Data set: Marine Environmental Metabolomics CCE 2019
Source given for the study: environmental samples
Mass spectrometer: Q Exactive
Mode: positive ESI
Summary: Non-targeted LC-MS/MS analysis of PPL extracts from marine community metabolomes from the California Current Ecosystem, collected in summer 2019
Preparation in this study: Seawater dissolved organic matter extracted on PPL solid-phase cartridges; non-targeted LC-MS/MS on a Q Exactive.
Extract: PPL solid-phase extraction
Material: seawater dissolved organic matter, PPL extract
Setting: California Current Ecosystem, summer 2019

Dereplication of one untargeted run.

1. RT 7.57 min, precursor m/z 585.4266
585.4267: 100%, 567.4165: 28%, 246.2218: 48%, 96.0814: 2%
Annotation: The ion is C35H57N2O5+. Estimated probability 0.99.
Assigned peaks: 96.0814: C6H10N+; 246.2218: C17H28N+; 567.4165: C35H55N2O4+ (H2O lost); 585.4267: C35H57N2O5+ (precursor)

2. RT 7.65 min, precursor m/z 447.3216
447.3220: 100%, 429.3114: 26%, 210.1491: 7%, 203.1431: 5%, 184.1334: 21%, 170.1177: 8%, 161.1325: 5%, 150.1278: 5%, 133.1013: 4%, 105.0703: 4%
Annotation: The ion is C26H43N2O4+. Estimated probability 1.00.
Assigned peaks: 105.0703: C8H9+; 133.1013: C10H13+; 150.1278: C10H16N+; 161.1325: C12H17+; 170.1177: C9H16NO2+; 184.1334: C10H18NO2+; 203.1431: C14H19O+; 210.1491: C12H20NO2+; 429.3114: C26H41N2O3+ (H2O lost); 447.3220: C26H43N2O4+ (precursor)

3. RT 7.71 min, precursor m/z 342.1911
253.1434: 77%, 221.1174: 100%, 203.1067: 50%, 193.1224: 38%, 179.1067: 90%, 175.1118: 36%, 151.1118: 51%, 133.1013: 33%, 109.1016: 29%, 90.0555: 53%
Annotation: The ion is C17H28NO6+. Estimated probability 0.97.
Assigned peaks: 90.0555: C3H8NO2+; 109.1016: C8H13+; 133.1013: C10H13+; 151.1118: C10H15O+ (C7H13NO5 lost); 175.1118: C12H15O+ (C5H13NO5 lost); 179.1067: C11H15O2+ (C6H13NO4 lost); 193.1224: C12H17O2+ (C5H11NO4 lost); 221.1174: C13H17O3+ (C4H11NO3 lost); 253.1434: C14H21O4+ (C3H7NO2 lost)

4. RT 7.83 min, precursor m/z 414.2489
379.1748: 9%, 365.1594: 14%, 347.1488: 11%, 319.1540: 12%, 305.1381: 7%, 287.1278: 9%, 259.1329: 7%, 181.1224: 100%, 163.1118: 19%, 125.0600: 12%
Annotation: Likely formula C21H32O7 ([M+NH4]+, ion C21H36NO7+). Estimated probability 0.93.
Assigned peaks: 125.0600: C7H9O2+; 163.1118: C11H15O+; 181.1224: C11H17O2+; 319.1540: C18H23O5+ (C3H13NO2 lost)

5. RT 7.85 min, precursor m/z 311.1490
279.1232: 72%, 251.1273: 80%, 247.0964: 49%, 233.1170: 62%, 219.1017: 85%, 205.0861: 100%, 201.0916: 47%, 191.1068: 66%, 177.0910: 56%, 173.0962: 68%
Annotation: Likely formula C16H22O6 ([M+H]+, ion C16H23O6+). Estimated probability 0.96.
Ranked candidates for C16H22O6 [M+H]+: COC(=O)CCc1oc(CCCC(C)=O)c(C)c1C(=O)OC (0.15); trimethyl 6,7-dimethylidenecyclooctane-1,1,4-tricarboxylate, C=C1CC(C(=O)OC)CCC(C(=O)OC)(C(=O)OC)CC1=C (0.03); none of these (0.82)
Assigned peaks: 173.0962: C12H13O+ (C4H10O5 lost); 177.0910: C11H13O2+ (C5H10O4 lost); 191.1068: C12H15O2+ (C4H8O4 lost); 201.0916: C13H13O2+ (C3H10O4 lost); 205.0861: C12H13O3+ (C4H10O3 lost); 219.1017: C13H15O3+ (C3H8O3 lost); 233.1170: C14H17O3+ (C2H6O3 lost); 247.0964: C14H15O4+ (C2H8O2 lost); 279.1232: C15H19O5+ (CH4O lost)

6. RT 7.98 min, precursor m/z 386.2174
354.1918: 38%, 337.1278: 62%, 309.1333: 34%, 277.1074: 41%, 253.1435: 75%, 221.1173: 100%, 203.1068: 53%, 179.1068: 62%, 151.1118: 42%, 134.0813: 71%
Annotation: Best ion formula, uncertain: C19H32NO7+. Estimated probability 0.83.
Assigned peaks: 134.0813: C5H12NO3+; 151.1118: C10H15O+; 179.1068: C11H15O2+; 203.1068: C13H15O2+ (C6H17NO5 lost); 221.1173: C13H17O3+ (C6H15NO4 lost); 253.1435: C14H21O4+ (C5H11NO3 lost); 309.1333: C16H21O6+ (C3H11NO lost); 354.1918: C18H28NO6+ (CH4O lost)

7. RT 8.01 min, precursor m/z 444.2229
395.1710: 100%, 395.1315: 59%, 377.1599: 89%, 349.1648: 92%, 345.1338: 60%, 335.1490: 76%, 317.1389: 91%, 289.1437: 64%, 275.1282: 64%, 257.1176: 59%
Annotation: Likely formula C21H30O9 ([M+NH4]+, ion C21H34NO9+). Estimated probability 0.99.
Assigned peaks: 317.1389: C18H21O5+ (C3H13NO4 lost); 335.1490: C18H23O6+ (C3H11NO3 lost); 345.1338: C19H21O6+ (C2H13NO3 lost); 349.1648: C19H25O6+ (C2H9NO3 lost); 377.1599: C20H25O7+ (CH9NO2 lost); 395.1710: C20H27O8+ (CH7NO lost)

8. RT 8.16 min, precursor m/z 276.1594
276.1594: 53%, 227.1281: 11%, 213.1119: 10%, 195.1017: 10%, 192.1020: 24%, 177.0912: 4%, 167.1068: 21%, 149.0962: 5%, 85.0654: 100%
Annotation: The ion is C16H22NO3+. Estimated probability 0.99.
Assigned peaks: 85.0654: C5H9O+ (C11H13NO2 lost); 149.0962: C10H13O+ (C6H9NO2 lost); 167.1068: C10H15O2+ (C6H7NO lost); 177.0912: C11H13O2+ (C5H9NO lost); 192.1020: C11H14NO2+ (C5H8O lost); 195.1017: C11H15O3+ (C5H7N lost); 276.1594: C16H22NO3+ (precursor)

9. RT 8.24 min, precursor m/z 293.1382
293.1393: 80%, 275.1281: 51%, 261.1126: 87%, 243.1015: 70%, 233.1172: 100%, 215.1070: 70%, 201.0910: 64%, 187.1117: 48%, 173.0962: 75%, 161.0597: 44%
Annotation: The ion is C16H21O5+. Estimated probability 1.00.
Assigned peaks: 161.0597: C10H9O2+ (C6H12O3 lost); 173.0962: C12H13O+ (C4H8O4 lost); 187.1117: C13H15O+ (C3H6O4 lost); 201.0910: C13H13O2+ (C3H8O3 lost); 215.1070: C14H15O2+ (C2H6O3 lost); 233.1172: C14H17O3+ (C2H4O2 lost); 243.1015: C15H15O3+ (CH6O2 lost); 261.1126: C15H17O4+ (CH4O lost); 275.1281: C16H19O4+ (H2O lost); 293.1393: C16H21O5+ (precursor)

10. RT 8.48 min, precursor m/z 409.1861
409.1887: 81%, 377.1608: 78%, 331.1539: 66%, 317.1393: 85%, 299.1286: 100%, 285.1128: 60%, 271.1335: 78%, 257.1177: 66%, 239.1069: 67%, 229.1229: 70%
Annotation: Likely formula C21H28O8 ([M+H]+, ion C21H29O8+). Estimated probability 0.97.
Assigned peaks: 229.1229: C15H17O2+ (C6H12O6 lost); 257.1177: C16H17O3+ (C5H12O5 lost); 271.1335: C17H19O3+ (C4H10O5 lost); 299.1286: C18H19O4+ (C3H10O4 lost); 317.1393: C18H21O5+ (C3H8O3 lost); 331.1539: C19H23O5+ (C2H6O3 lost); 377.1608: C20H25O7+ (CH4O lost); 409.1887: C21H29O8+ (precursor)

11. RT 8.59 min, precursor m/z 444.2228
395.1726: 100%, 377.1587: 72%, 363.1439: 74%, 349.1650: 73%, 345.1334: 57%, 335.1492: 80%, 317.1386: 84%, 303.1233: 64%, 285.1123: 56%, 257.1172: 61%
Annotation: Likely formula C21H30O9 ([M+NH4]+, ion C21H34NO9+). Estimated probability 0.98.
Assigned peaks: 317.1386: C18H21O5+ (C3H13NO4 lost); 335.1492: C18H23O6+ (C3H11NO3 lost); 345.1334: C19H21O6+ (C2H13NO3 lost); 349.1650: C19H25O6+ (C2H9NO3 lost); 363.1439: C19H23O7+ (C2H11NO2 lost); 395.1726: C20H27O8+ (CH7NO lost)

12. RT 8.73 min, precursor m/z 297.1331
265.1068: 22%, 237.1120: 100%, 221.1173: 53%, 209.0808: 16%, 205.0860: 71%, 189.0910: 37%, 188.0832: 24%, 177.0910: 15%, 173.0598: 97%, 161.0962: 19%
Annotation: Likely formula C15H20O6 ([M+H]+, ion C15H21O6+). Estimated probability 0.90.
Assigned peaks: 161.0962: C11H13O+ (C4H8O5 lost); 177.0910: C11H13O2+ (C4H8O4 lost); 188.0832: C12H12O2+•; 189.0910: C12H13O2+ (C3H8O4 lost); 205.0860: C12H13O3+ (C3H8O3 lost); 209.0808: C11H13O4+ (C4H8O2 lost); 221.1173: C13H17O3+ (C2H4O3 lost); 237.1120: C13H17O4+ (C2H4O2 lost)

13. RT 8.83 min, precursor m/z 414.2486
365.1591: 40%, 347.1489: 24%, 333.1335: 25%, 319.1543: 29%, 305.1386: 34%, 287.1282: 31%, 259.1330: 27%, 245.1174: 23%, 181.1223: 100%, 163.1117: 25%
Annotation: Likely formula C21H32O7 ([M+NH4]+, ion C21H36NO7+). Estimated probability 0.91.
Assigned peaks: 163.1117: C11H15O+; 181.1223: C11H17O2+; 319.1543: C18H23O5+ (C3H13NO2 lost)

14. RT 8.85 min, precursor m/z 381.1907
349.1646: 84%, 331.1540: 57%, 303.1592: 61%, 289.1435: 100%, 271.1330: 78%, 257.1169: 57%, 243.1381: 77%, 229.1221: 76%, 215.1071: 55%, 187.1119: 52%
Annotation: Likely formula C20H28O7 ([M+H]+, ion C20H29O7+). Estimated probability 0.93.
Assigned peaks: 187.1119: C13H15O+ (C7H14O6 lost); 215.1071: C14H15O2+ (C6H14O5 lost); 229.1221: C15H17O2+ (C5H12O5 lost); 243.1381: C16H19O2+ (C4H10O5 lost); 271.1330: C17H19O3+ (C3H10O4 lost); 289.1435: C17H21O4+ (C3H8O3 lost); 303.1592: C18H23O4+ (C2H6O3 lost); 331.1540: C19H23O5+ (CH6O2 lost); 349.1646: C19H25O6+ (CH4O lost)

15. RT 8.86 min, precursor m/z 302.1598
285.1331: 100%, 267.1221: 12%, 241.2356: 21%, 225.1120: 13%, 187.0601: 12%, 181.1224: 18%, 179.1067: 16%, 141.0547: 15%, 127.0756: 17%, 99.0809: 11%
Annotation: Likely formula C14H20O6 ([M+NH4]+, ion C14H24NO6+). Estimated probability 0.99.
Assigned peaks: 99.0809: C6H11O+; 127.0756: C7H11O2+ (C7H13NO4 lost); 141.0547: C7H9O3+ (C7H15NO3 lost); 179.1067: C11H15O2+ (C3H9NO4 lost); 181.1224: C11H17O2+ (C3H7NO4 lost); 187.0601: C8H11O5+ (C6H13NO lost); 225.1120: C12H17O4+ (C2H7NO2 lost); 285.1331: C14H21O6+ (NH3 lost)

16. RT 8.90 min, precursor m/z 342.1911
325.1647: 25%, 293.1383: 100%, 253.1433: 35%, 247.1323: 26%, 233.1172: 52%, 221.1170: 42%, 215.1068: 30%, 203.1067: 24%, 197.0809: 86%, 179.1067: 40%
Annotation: The ion is C17H28NO6+. Estimated probability 0.99.
Assigned peaks: 179.1067: C11H15O2+ (C6H13NO4 lost); 197.0809: C10H13O4+ (C7H15NO2 lost); 215.1068: C14H15O2+ (C3H13NO4 lost); 221.1170: C13H17O3+ (C4H11NO3 lost); 233.1172: C14H17O3+ (C3H11NO3 lost); 253.1433: C14H21O4+ (C3H7NO2 lost); 293.1383: C16H21O5+ (CH7NO lost); 325.1647: C17H25O6+ (NH3 lost)

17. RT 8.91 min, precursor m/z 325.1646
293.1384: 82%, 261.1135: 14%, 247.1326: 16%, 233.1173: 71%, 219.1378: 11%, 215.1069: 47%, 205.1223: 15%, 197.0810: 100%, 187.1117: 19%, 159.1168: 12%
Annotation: Likely formula C17H24O6 ([M+H]+, ion C17H25O6+). Estimated probability 0.96.
Assigned peaks: 159.1168: C12H15+ (C5H10O6 lost); 187.1117: C13H15O+ (C4H10O5 lost); 197.0810: C10H13O4+ (C7H12O2 lost); 205.1223: C13H17O2+ (C4H8O4 lost); 215.1069: C14H15O2+ (C3H10O4 lost); 219.1378: C14H19O2+ (C3H6O4 lost); 233.1173: C14H17O3+ (C3H8O3 lost); 261.1135: C15H17O4+ (C2H8O2 lost); 293.1384: C16H21O5+ (CH4O lost)

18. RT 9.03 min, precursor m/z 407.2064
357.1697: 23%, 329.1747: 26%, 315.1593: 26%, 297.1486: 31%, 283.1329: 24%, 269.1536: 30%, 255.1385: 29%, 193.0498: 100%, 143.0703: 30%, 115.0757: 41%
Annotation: The ion is C22H31O7+. Estimated probability 0.99.
Assigned peaks: 115.0757: C6H11O2+; 143.0703: C7H11O3+; 193.0498: C10H9O4+; 255.1385: C17H19O2+ (C5H12O5 lost); 269.1536: C18H21O2+ (C4H10O5 lost); 297.1486: C19H21O3+ (C3H10O4 lost); 315.1593: C19H23O4+ (C3H8O3 lost); 329.1747: C20H25O4+ (C2H6O3 lost); 357.1697: C21H25O5+ (CH6O2 lost)

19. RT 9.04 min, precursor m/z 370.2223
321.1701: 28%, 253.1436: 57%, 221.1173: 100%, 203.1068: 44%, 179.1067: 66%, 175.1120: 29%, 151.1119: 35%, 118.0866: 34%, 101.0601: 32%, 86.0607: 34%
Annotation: The ion is C19H32NO6+. Estimated probability 0.97.
Assigned peaks: 101.0601: C5H9O2+; 151.1119: C10H15O+; 175.1120: C12H15O+ (C7H17NO5 lost); 179.1067: C11H15O2+ (C8H17NO4 lost); 203.1068: C13H15O2+ (C6H17NO4 lost); 221.1173: C13H17O3+ (C6H15NO3 lost); 253.1436: C14H21O4+ (C5H11NO2 lost); 321.1701: C18H25O5+ (CH7NO lost)

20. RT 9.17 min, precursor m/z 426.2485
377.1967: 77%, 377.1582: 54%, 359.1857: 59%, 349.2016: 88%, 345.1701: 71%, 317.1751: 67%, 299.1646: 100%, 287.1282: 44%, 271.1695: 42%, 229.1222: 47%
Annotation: Likely formula C22H32O7 ([M+NH4]+, ion C22H36NO7+). Estimated probability 0.97.
Assigned peaks: 229.1222: C15H17O2+ (C7H19NO5 lost); 299.1646: C19H23O3+ (C3H13NO4 lost); 317.1751: C19H25O4+ (C3H11NO3 lost); 345.1701: C20H25O5+ (C2H11NO2 lost); 349.2016: C20H29O5+ (C2H7NO2 lost); 359.1857: C21H27O5+ (CH9NO2 lost); 377.1967: C21H29O6+ (CH7NO lost)

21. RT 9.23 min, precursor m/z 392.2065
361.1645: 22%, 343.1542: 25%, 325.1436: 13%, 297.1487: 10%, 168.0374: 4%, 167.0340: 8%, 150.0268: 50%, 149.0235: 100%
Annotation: Likely formula C21H26O6 ([M+NH4]+, ion C21H30NO6+). Estimated probability 0.94.
Assigned peaks: 149.0235: C8H5O3+; 167.0340: C8H7O4+; 297.1487: C19H21O3+ (C2H9NO3 lost); 325.1436: C20H21O4+ (CH9NO2 lost); 343.1542: C20H23O5+ (CH7NO lost); 361.1645: C20H25O6+ (CH5N lost)

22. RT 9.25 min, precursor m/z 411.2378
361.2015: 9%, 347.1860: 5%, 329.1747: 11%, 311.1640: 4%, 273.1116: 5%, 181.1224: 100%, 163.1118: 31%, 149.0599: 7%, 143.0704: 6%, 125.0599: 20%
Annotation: Likely formula C22H34O7 ([M+H]+, ion C22H35O7+). Estimated probability 0.91.
Assigned peaks: 125.0599: C7H9O2+; 143.0704: C7H11O3+; 149.0599: C9H9O2+; 163.1118: C11H15O+; 181.1224: C11H17O2+; 329.1747: C20H25O4+ (C2H10O3 lost); 347.1860: C20H27O5+ (C2H8O2 lost); 361.2015: C21H29O5+ (CH6O2 lost)

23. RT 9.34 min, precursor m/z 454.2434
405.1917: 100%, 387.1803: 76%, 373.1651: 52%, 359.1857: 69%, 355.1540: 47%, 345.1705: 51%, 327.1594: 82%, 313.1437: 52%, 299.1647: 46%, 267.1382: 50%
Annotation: Likely formula C23H32O8 ([M+NH4]+, ion C23H36NO8+). Estimated probability 0.99.
Assigned peaks: 327.1594: C20H23O4+ (C3H13NO4 lost); 345.1705: C20H25O5+ (C3H11NO3 lost); 355.1540: C21H23O5+ (C2H13NO3 lost); 359.1857: C21H27O5+ (C2H9NO3 lost); 373.1651: C21H25O6+ (C2H11NO2 lost); 387.1803: C22H27O6+ (CH9NO2 lost); 405.1917: C22H29O7+ (CH7NO lost)

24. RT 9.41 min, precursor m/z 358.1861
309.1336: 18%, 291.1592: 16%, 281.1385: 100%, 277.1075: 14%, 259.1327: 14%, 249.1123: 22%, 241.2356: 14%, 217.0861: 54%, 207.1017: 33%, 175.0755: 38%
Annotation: Likely formula C17H24O7 ([M+NH4]+, ion C17H28NO7+). Estimated probability 0.99.
Assigned peaks: 175.0755: C11H11O2+ (C6H17NO5 lost); 207.1017: C12H15O3+ (C5H13NO4 lost); 249.1123: C14H17O4+ (C3H11NO3 lost); 277.1075: C15H17O5+ (C2H11NO2 lost); 281.1385: C15H21O5+ (C2H7NO2 lost); 309.1336: C16H21O6+ (CH7NO lost)

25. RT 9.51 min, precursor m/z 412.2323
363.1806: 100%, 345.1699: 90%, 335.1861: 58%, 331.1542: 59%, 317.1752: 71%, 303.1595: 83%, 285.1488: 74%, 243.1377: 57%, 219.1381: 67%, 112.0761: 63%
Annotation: The ion is C21H34NO7+. Estimated probability 0.99.
Assigned peaks: 219.1381: C14H19O2+ (C7H15NO5 lost); 285.1488: C18H21O3+ (C3H13NO4 lost); 303.1595: C18H23O4+ (C3H11NO3 lost); 317.1752: C19H25O4+ (C2H9NO3 lost); 331.1542: C19H23O5+ (C2H11NO2 lost); 335.1861: C19H27O5+ (C2H7NO2 lost); 345.1699: C20H25O5+ (CH9NO2 lost); 363.1806: C20H27O6+ (CH7NO lost)

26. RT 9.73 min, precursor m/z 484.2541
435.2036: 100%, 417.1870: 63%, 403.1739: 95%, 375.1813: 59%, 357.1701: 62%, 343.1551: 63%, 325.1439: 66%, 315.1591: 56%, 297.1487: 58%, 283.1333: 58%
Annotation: The ion is C24H38NO9+. Estimated probability 1.00.
Assigned peaks: 357.1701: C21H25O5+ (C3H13NO4 lost); 375.1813: C21H27O6+ (C3H11NO3 lost); 435.2036: C23H31O8+ (CH7NO lost)

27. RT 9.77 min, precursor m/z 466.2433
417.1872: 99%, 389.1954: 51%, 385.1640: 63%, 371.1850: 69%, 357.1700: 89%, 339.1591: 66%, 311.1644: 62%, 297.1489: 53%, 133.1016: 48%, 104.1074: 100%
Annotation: The ion is C24H36NO8+. Estimated probability 1.00.
Assigned peaks: 133.1016: C10H13+; 339.1591: C21H23O4+ (C3H13NO4 lost); 357.1700: C21H25O5+ (C3H11NO3 lost)

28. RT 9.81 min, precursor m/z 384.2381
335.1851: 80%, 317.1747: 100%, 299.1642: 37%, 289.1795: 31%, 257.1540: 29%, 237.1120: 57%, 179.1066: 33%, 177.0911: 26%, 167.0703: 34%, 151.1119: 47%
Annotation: Likely formula C20H30O6 ([M+NH4]+, ion C20H34NO6+). Estimated probability 0.99.
Assigned peaks: 151.1119: C10H15O+; 167.0703: C9H11O3+; 177.0911: C11H13O2+; 179.1066: C11H15O2+; 237.1120: C13H17O4+ (C7H17NO2 lost); 257.1540: C17H21O2+ (C3H13NO4 lost); 299.1642: C19H23O3+ (CH11NO3 lost); 317.1747: C19H25O4+ (CH9NO2 lost)

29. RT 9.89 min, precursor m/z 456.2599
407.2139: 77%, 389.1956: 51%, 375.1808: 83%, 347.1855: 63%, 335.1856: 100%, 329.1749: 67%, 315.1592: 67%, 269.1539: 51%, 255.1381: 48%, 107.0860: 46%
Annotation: Likely formula C23H34O8 ([M+NH4]+, ion C23H38NO8+). Estimated probability 0.95.
Assigned peaks: 107.0860: C8H11+; 329.1749: C20H25O4+ (C3H13NO4 lost); 335.1856: C19H27O5+ (C4H11NO3 lost); 347.1855: C20H27O5+ (C3H11NO3 lost); 375.1808: C21H27O6+ (C2H11NO2 lost)

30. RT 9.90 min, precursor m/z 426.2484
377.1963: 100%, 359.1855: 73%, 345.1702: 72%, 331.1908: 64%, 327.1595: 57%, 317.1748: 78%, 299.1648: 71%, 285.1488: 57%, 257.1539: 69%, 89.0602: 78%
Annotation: Likely formula C22H32O7 ([M+NH4]+, ion C22H36NO7+). Estimated probability 0.99.
Assigned peaks: 89.0602: C4H9O2+; 299.1648: C19H23O3+ (C3H13NO4 lost); 317.1748: C19H25O4+ (C3H11NO3 lost); 327.1595: C20H23O4+ (C2H13NO3 lost); 331.1908: C20H27O4+ (C2H9NO3 lost); 345.1702: C20H25O5+ (C2H11NO2 lost); 359.1855: C21H27O5+ (CH9NO2 lost); 377.1963: C21H29O6+ (CH7NO lost)

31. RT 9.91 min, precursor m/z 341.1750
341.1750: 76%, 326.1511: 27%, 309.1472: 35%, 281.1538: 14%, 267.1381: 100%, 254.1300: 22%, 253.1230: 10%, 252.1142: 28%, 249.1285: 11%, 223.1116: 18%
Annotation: The ion is C21H25O4+. Estimated probability 0.99.
Assigned peaks: 223.1116: C16H15O+ (C5H10O3 lost); 249.1285: C18H17O+ (C3H8O3 lost); 253.1230: C17H17O2+ (C4H8O2 lost); 254.1300: C17H18O2+•; 267.1381: C18H19O2+ (C3H6O2 lost); 281.1538: C19H21O2+ (C2H4O2 lost); 326.1511: C20H22O4+•; 341.1750: C21H25O4+ (precursor)

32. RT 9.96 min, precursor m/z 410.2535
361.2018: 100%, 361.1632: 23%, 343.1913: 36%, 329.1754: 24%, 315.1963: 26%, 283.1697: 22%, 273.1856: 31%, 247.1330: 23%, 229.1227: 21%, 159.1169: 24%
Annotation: Likely formula C22H32O6 ([M+NH4]+, ion C22H36NO6+). Estimated probability 0.98.
Assigned peaks: 159.1169: C12H15+; 247.1330: C15H19O3+ (C7H17NO3 lost); 273.1856: C18H25O2+ (C4H11NO4 lost); 283.1697: C19H23O2+ (C3H13NO4 lost); 315.1963: C20H27O3+ (C2H9NO3 lost); 329.1754: C20H25O4+ (C2H11NO2 lost); 343.1913: C21H27O4+ (CH9NO2 lost); 361.2018: C21H29O5+ (CH7NO lost)

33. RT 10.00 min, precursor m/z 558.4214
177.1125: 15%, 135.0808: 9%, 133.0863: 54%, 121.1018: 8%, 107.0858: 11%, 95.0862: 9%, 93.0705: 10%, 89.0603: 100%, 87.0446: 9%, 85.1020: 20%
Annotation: Likely formula C27H56O10 ([M+NH4]+, ion C27H60NO10+). Likely class: Organooxygen compounds. Estimated probability 0.96.
Ranked candidates for C27H56O10 [M+NH4]+: CCCCCCCCCOCCOCCOCCOCCOCCOCCOCCOCCOCCO (0.19); none of these (0.81)
Assigned peaks: 85.1020: C6H13+; 87.0446: C4H7O2+; 89.0603: C4H9O2+; 93.0705: C7H9+; 95.0862: C7H11+; 107.0858: C8H11+; 121.1018: C9H13+; 133.0863: C6H13O3+; 135.0808: C9H11O+; 177.1125: C8H17O4+

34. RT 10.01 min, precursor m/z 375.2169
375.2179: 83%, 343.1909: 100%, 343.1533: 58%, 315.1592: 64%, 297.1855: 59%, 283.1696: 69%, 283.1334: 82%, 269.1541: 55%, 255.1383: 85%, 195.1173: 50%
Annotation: The ion is C22H31O5+. Estimated probability 1.00.
Assigned peaks: 195.1173: C15H15+ (C7H16O5 lost); 255.1383: C17H19O2+ (C5H12O3 lost); 269.1541: C18H21O2+ (C4H10O3 lost); 283.1696: C19H23O2+ (C3H8O3 lost); 297.1855: C20H25O2+ (C2H6O3 lost); 315.1592: C19H23O4+ (C3H8O lost); 343.1909: C21H27O4+ (CH4O lost); 375.2179: C22H31O5+ (precursor)

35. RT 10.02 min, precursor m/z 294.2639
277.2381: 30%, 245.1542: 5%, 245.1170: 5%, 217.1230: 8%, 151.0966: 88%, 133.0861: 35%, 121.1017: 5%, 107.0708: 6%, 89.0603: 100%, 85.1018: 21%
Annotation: Likely formula C15H32O4 ([M+NH4]+, ion C15H36NO4+). Likely class: Organooxygen compounds. Estimated probability 0.96.
Ranked candidates for C15H32O4 [M+NH4]+: 2-[2-(2-nonoxyethoxy)ethoxy]ethanol, CCCCCCCCCOCCOCCOCCO (0.45); 2-[2-[2-(7-methyloctoxy)ethoxy]ethoxy]ethanol, CC(C)CCCCCCOCCOCCOCCO (0.04); none of these (0.51)
Assigned peaks: 85.1018: C6H13+; 107.0708: C4H11O3+ (C11H25NO lost); 121.1017: C9H13+ (C6H23NO4 lost); 151.0966: C6H15O4+ (C9H21N lost); 277.2381: C15H33O4+ (NH3 lost)

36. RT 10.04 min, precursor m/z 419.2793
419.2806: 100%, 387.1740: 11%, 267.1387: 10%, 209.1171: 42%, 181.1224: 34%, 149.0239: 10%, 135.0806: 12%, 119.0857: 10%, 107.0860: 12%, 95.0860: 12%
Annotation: The ion is C25H39O5+. Estimated probability 0.99.
Assigned peaks: 95.0860: C7H11+; 107.0860: C8H11+; 119.0857: C9H11+; 135.0806: C9H11O+; 149.0239: C8H5O3+; 181.1224: C11H17O2+; 209.1171: C12H17O3+; 419.2806: C25H39O5+ (precursor)

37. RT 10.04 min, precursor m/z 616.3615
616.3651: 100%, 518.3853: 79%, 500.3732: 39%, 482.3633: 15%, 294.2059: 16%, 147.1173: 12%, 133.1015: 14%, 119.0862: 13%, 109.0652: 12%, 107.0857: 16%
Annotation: C31H55NO9P+ fits the precursor and fragments; [M+H]+ of C31H54NO9P. Structure not assigned.
Assigned peaks: 107.0857: C8H11+; 109.0652: C7H9O+; 119.0862: C9H11+; 133.1015: C10H13+; 147.1173: C11H15+; 518.3853: C31H52NO5+ (H3PO4 lost); 616.3651: C31H55NO9P+ (precursor)

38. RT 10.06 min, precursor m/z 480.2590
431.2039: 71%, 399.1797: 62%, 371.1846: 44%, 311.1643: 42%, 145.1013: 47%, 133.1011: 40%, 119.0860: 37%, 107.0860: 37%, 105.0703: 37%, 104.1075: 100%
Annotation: The ion is C25H38NO8+. Estimated probability 0.99.
Assigned peaks: 105.0703: C8H9+; 107.0860: C8H11+; 119.0860: C9H11+; 133.1011: C10H13+; 145.1013: C11H13+
